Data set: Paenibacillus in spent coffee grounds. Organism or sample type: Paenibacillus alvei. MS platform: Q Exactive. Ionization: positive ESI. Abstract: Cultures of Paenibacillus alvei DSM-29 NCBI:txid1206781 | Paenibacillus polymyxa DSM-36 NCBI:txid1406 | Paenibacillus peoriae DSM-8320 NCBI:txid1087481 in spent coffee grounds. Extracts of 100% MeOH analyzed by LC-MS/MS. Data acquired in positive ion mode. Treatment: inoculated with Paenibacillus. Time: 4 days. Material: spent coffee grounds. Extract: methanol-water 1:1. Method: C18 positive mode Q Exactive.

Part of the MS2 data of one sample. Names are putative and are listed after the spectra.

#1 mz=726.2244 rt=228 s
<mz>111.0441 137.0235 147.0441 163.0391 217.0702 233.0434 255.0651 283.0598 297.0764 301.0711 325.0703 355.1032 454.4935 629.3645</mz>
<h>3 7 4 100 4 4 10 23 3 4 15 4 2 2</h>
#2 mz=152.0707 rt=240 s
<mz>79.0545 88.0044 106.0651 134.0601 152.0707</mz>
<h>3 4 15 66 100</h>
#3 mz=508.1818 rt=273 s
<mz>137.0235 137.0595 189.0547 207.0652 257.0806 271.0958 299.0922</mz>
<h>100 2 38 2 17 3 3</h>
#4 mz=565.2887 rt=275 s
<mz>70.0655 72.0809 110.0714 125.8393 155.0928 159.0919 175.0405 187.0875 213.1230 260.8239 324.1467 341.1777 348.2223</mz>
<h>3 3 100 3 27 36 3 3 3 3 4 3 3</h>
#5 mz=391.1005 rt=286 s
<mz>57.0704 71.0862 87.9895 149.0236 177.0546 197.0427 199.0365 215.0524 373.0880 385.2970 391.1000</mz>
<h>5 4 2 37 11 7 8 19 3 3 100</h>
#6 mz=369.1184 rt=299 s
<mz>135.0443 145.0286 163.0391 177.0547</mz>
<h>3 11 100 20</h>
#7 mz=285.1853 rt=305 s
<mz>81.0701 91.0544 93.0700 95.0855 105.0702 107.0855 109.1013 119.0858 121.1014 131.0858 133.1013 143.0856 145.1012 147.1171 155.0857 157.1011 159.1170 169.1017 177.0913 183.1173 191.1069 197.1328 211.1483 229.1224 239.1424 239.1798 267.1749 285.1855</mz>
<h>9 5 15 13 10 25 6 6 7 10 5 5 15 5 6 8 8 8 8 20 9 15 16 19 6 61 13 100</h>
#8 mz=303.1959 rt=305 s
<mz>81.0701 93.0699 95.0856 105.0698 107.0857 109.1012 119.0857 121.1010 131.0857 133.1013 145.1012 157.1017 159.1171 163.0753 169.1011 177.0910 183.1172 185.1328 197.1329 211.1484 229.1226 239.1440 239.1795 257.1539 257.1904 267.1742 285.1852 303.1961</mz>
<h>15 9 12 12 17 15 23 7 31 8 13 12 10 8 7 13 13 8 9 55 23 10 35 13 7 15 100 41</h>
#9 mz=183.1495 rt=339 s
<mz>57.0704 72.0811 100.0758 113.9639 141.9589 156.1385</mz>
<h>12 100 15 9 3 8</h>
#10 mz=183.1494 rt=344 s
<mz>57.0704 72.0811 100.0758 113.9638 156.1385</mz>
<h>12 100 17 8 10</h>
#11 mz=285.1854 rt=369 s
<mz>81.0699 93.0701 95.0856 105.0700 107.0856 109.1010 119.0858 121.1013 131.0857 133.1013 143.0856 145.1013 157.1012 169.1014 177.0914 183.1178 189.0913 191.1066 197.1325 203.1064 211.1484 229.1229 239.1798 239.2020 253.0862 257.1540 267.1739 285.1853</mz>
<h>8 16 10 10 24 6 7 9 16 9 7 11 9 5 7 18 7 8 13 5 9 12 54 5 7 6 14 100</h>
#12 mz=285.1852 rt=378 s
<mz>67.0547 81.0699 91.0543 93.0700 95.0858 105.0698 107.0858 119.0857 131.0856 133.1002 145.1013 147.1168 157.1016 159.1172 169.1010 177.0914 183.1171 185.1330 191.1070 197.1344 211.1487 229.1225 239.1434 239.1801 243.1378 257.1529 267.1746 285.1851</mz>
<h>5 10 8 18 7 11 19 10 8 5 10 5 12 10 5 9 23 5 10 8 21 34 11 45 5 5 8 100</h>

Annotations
1 (726.2244): Ion formula probably C32H40NO18+. Estimated probability 0.53.
Assigned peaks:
- 137.0235: C7H5O3+
- 147.0441: C9H7O2+
- 163.0391: C9H7O3+
- 217.0702: C9H13O6+
- 255.0651: C15H11O4+
- 283.0598: C16H11O5+
- 325.0703: C18H13O6+
- 355.1032: C16H19O9+
2 (152.0707): Likely formula C8H9NO2 ([M+H]+, ion C8H10NO2+). Estimated probability 0.81.
Assigned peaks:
- 106.0651: C7H8N+ loss of CH2O2
- 134.0601: C8H8NO+ loss of H2O
- 152.0707: precursor
3 (508.1818): Ion formula probably C24H30NO11+. This ion alone may not settle the call. Estimated probability 0.61.
Assigned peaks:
- 137.0235: C7H5O3+
- 189.0547: C11H9O3+
- 257.0806: C15H13O4+
4 (565.2887): Likely formula C28H36N8O5 ([M+H]+, ion C28H37N8O5+). Estimated probability 0.94.
Assigned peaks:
- 110.0714: C5H8N3+
- 155.0928: C6H11N4O+
- 159.0919: C10H11N2+
- 324.1467: C17H18N5O2+
Ranked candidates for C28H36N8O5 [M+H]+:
- CC(C)CC(NC(=O)C1CCC(=O)N1)C(=O)NC(Cc1c[nH]c2ccccc12)C(=O)NC(Cc1cnc[nH]1)C(N)=O (in silico) (0.06)
- CCC(C)C(NC(=O)C1CCC(=O)N1)C(=O)NC(Cc1c[nH]c2ccccc12)C(=O)NC(Cc1cnc[nH]1)C(N)=O (in silico) (0.06)
- other (0.88)
5 (391.1005): Level 3: C17H20O9 | [M+Na]+ | 3-O-Feruloylquinic acid or isomer | COc1cc(C=CC(=O)OC2CC(O)(C(=O)O)CC(O)C2O)ccc1O.
Assigned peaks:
- 57.0704: C4H9+
- 71.0862: C5H11+
- 149.0236: C8H5O3+
- 177.0546: C10H9O3+
- 197.0427: C7H10NaO5+
- 199.0365: C10H8NaO3+
- 215.0524: C7H12NaO6+
- 391.1000: precursor
6 (369.1184): Composition C17H21O9+; not identified further. Class: Cinnamic acids and derivatives.
Assigned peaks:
- 145.0286: C9H5O2+
- 163.0391: C9H7O3+
- 177.0547: C10H9O3+
7 (285.1853): Composition C19H25O2+; not identified further.
Assigned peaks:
- 81.0701: C6H9+
- 91.0544: C7H7+
- 93.0700: C7H9+
- 95.0855: C7H11+
- 105.0702: C8H9+
- 107.0855: C8H11+
- 109.1013: C8H13+
- 119.0858: C9H11+
- 121.1014: C9H13+
- 131.0858: C10H11+
- 133.1013: C10H13+
- 143.0856: C11H11+
- 145.1012: C11H13+
- 147.1171: C11H15+
- 155.0857: C12H11+
- 157.1011: C12H13+
- 159.1170: C12H15+
- 169.1017: C13H13+
- 177.0913: C11H13O2+
- 183.1173: C14H15+
- 191.1069: C12H15O2+ loss of C7H10
- 197.1328: C15H17+ loss of C4H8O2
- 211.1483: C16H19+ loss of C3H6O2
- 229.1224: C15H17O2+ loss of C4H8
- 239.1424: C17H19O+ loss of C2H6O
- 239.1798: C18H23+ loss of CH2O2
- 267.1749: C19H23O+ loss of H2O
- 285.1855: precursor
8 (303.1959): Level 3: related to the [M+H]+ ion of parthenolide, C=C1C(=O)OC2C1CCC(C)=CCCC1(C)OC21, with +C4H6 (+54.0470 Da). So [M+H]+ of C19H26O3. The scaffold is a hypothesis.
Assigned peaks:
- 81.0701: C6H9+
- 93.0699: C7H9+
- 95.0856: C7H11+
- 105.0698: C8H9+
- 107.0857: C8H11+
- 109.1012: C8H13+
- 119.0857: C9H11+
- 121.1010: C9H13+
- 131.0857: C10H11+
- 133.1013: C10H13+
- 145.1012: C11H13+
- 157.1017: C12H13+
- 159.1171: C12H15+
- 183.1172: C14H15+
- 185.1328: C14H17+
- 197.1329: C15H17+
- 211.1484: C16H19+ loss of C3H8O3
- 229.1226: C15H17O2+ loss of C4H10O
- 239.1795: C18H23+ loss of CH2O2 + H2O
- 257.1539: C17H21O2+ loss of C2H6O
- 257.1904: C18H25O+ loss of CH2O2
- 267.1742: C19H23O+ loss of 2 H2O
- 285.1852: C19H25O2+ loss of H2O
- 303.1961: precursor
9 (183.1495): Composition C10H19N2O+; not identified further. Estimated probability 1.00.
Assigned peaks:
- 57.0704: C4H9+
- 72.0811: C4H10N+
- 100.0758: C5H10NO+ loss of C5H9N
- 156.1385: C9H18NO+ loss of HCN
10 (183.1494): Composition C10H19N2O+; not identified further. Estimated probability 1.00.
Assigned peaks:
- 57.0704: C4H9+
- 72.0811: C4H10N+
- 100.0758: C5H10NO+ loss of C5H9N
- 156.1385: C9H18NO+ loss of HCN
11 (285.1854): Composition C19H25O2+; not identified further. Estimated probability 1.00.
Assigned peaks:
- 81.0699: C6H9+
- 93.0701: C7H9+
- 95.0856: C7H11+
- 105.0700: C8H9+
- 107.0856: C8H11+
- 109.1010: C8H13+
- 119.0858: C9H11+
- 121.1013: C9H13+
- 131.0857: C10H11+
- 133.1013: C10H13+
- 143.0856: C11H11+
- 145.1013: C11H13+
- 157.1012: C12H13+
- 169.1014: C13H13+
- 177.0914: C11H13O2+
- 183.1178: C14H15+
- 189.0913: C12H13O2+ loss of C7H12
- 191.1066: C12H15O2+ loss of C7H10
- 197.1325: C15H17+ loss of C4H8O2
- 203.1064: C13H15O2+ loss of C6H10
- 211.1484: C16H19+ loss of C3H6O2
- 229.1229: C15H17O2+ loss of C4H8
- 239.1798: C18H23+ loss of CH2O2
- 257.1540: C17H21O2+ loss of C2H4
- 267.1739: C19H23O+ loss of H2O
- 285.1853: precursor
12 (285.1852): Composition C19H25O2+; not identified further.
Assigned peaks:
- 67.0547: C5H7+
- 81.0699: C6H9+
- 91.0543: C7H7+
- 93.0700: C7H9+
- 95.0858: C7H11+
- 105.0698: C8H9+
- 107.0858: C8H11+
- 119.0857: C9H11+
- 131.0856: C10H11+
- 145.1013: C11H13+
- 147.1168: C11H15+
- 157.1016: C12H13+
- 159.1172: C12H15+
- 169.1010: C13H13+
- 177.0914: C11H13O2+
- 183.1171: C14H15+
- 185.1330: C14H17+
- 191.1070: C12H15O2+ loss of C7H10
- 211.1487: C16H19+ loss of C3H6O2
- 229.1225: C15H17O2+ loss of C4H8
- 239.1434: C17H19O+ loss of C2H6O
- 239.1801: C18H23+ loss of CH2O2
- 243.1378: C16H19O2+ loss of C3H6
- 257.1529: C17H21O2+ loss of C2H4
- 267.1746: C19H23O+ loss of H2O
- 285.1851: precursor
